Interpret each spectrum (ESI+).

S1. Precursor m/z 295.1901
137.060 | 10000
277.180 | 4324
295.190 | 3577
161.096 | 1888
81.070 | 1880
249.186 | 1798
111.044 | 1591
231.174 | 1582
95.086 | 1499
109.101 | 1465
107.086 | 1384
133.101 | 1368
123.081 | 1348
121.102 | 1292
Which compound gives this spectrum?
Likely formula C17H26O4 ([M+H]+, ion C17H27O4+). Retention time: 534 s.
Peak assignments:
  81.070 C6H9+
  95.086 C7H11+
  107.086 C8H11+
  109.101 C8H13+
  111.044 C6H7O2+
  121.102 C9H13+
  123.081 C8H11O+
  133.101 C10H13+
  137.060 C8H9O2+
  161.096 C11H13O+
  231.174 C16H23O+
  249.186 C16H25O2+
  277.180 C17H25O3+
  295.190 C17H27O4+ (precursor)

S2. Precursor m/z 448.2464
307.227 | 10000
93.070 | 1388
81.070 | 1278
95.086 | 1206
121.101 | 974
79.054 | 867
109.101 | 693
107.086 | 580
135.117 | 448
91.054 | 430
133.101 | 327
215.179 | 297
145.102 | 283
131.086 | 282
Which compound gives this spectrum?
[M+H]+ of LPE 16:3, C21H38NO7P (rule-based lipid annotation). The chain is known only by its carbons and double bonds. Retention time: 535 s.
Peak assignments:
  79.054 C6H7+
  81.070 C6H9+
  91.054 C7H7+
  93.070 C7H9+
  95.086 C7H11+
  107.086 C8H11+
  109.101 C8H13+
  121.101 C9H13+
  135.117 C10H15+
  307.227 C19H31O3+

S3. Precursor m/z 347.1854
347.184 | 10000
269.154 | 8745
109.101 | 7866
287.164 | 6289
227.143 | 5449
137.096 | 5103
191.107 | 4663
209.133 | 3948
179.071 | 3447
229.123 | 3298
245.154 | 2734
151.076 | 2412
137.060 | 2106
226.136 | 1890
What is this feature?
The ion is C20H27O5+. Retention time: 531 s.
Peak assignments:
  109.101 C8H13+
  137.060 C8H9O2+
  137.096 C9H13O+
  151.076 C9H11O2+
  179.071 C10H11O3+
  191.107 C12H15O2+
  209.133 C16H17+
  226.136 C16H18O+•
  227.143 C16H19O+
  229.123 C15H17O2+
  245.154 C16H21O2+
  269.154 C18H21O2+
  287.164 C18H23O3+
  347.184 C20H27O5+ (precursor)

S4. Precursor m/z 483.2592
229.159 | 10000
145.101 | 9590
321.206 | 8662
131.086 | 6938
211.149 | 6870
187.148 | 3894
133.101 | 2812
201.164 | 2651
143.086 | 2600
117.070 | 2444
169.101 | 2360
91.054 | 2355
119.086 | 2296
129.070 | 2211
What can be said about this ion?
The ion is C25H39O9+. Retention time: 533 s.
Peak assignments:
  91.054 C7H7+
  117.070 C9H9+
  119.086 C9H11+
  129.070 C10H9+
  131.086 C10H11+
  133.101 C10H13+
  143.086 C11H11+
  145.101 C11H13+
  169.101 C13H13+
  187.148 C14H19+
  201.164 C15H21+
  211.149 C16H19+
  229.159 C16H21O+
  321.206 C19H29O4+

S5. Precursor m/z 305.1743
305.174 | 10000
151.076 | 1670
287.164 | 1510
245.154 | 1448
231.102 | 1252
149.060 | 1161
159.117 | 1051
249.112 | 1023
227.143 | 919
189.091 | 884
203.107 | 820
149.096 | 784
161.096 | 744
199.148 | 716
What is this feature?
The ion is C18H25O4+. Retention time: 537 s.
Peak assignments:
  149.060 C9H9O2+
  149.096 C10H13O+
  151.076 C9H11O2+
  159.117 C12H15+
  161.096 C11H13O+
  189.091 C12H13O2+
  199.148 C15H19+
  203.107 C13H15O2+
  227.143 C16H19O+
  231.102 C14H15O3+
  245.154 C16H21O2+
  249.112 C14H17O4+
  287.164 C18H23O3+
  305.174 C18H25O4+ (precursor)

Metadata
Organism: Pseudo-nitzschia delicatissima
MS platform: Q-Exactive
Study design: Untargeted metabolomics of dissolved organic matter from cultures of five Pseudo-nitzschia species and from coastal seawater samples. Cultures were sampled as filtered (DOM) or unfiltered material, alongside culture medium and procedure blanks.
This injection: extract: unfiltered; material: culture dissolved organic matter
Project: Pseudonitzschia Metabolomes
Keywords: Pseudonitzschia, DOM, Non-targted metabolomics
